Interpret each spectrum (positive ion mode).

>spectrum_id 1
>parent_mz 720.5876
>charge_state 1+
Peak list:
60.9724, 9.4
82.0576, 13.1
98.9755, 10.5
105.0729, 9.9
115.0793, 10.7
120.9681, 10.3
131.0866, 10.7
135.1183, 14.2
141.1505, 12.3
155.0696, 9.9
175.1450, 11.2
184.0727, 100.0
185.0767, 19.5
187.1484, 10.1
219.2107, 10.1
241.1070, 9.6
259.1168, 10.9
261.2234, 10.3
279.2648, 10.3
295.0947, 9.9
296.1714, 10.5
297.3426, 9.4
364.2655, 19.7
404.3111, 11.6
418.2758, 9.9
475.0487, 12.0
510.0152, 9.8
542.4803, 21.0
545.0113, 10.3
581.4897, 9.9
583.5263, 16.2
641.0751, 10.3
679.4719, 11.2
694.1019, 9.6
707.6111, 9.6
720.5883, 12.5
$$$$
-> [M+H]+ of PC O-32:0, C40H82NO7P (rule-based lipid annotation). It comes off at 1.5 min.

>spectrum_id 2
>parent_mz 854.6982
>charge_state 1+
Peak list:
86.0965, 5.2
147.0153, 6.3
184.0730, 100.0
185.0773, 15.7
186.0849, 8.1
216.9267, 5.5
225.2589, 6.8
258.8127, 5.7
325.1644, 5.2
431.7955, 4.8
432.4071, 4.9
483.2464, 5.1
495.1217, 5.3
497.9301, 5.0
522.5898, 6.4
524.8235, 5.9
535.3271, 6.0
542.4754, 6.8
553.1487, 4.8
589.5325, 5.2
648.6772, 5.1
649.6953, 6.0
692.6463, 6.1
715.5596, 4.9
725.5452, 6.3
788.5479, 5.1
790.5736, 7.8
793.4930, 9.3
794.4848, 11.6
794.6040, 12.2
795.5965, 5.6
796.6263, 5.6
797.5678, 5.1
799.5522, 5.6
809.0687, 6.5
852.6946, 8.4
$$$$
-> Level 3: PC O-42:3 | C50H96NO7P | [M+H]+. It comes off at 2.6 min.

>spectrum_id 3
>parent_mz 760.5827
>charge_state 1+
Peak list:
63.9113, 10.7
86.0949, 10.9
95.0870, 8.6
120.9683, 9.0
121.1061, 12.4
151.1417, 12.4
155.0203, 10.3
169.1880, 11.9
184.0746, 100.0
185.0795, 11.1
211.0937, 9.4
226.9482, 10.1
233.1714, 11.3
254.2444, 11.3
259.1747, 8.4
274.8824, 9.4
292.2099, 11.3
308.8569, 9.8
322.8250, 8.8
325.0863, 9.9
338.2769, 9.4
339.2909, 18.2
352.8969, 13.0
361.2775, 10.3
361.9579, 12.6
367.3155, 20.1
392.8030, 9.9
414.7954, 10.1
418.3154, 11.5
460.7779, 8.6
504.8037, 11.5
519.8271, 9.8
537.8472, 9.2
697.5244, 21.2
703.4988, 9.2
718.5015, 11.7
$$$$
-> [M+H]+ of PC 34:1, C42H82NO8P (rule-based lipid annotation). It comes off at 3.2 min.

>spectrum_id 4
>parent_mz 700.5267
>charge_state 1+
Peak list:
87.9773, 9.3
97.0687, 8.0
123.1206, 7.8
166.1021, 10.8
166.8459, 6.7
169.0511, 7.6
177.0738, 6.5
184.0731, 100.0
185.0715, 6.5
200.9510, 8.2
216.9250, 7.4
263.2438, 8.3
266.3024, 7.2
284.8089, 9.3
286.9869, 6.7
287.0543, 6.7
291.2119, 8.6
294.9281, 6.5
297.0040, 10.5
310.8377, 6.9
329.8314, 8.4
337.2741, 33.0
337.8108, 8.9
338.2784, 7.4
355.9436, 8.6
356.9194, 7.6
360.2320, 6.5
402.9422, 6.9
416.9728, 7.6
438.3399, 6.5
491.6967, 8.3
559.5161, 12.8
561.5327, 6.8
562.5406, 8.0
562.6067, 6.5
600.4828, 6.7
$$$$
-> Best ion formula, uncertain: C39H75NO7P+. Confidence 0.81. It comes off at 3.5 min.

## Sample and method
Instrument: maXis
Run type: blank
Method: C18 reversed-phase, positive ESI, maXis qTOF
Data set: Cross Sectional CF Sputum Samples
MassIVE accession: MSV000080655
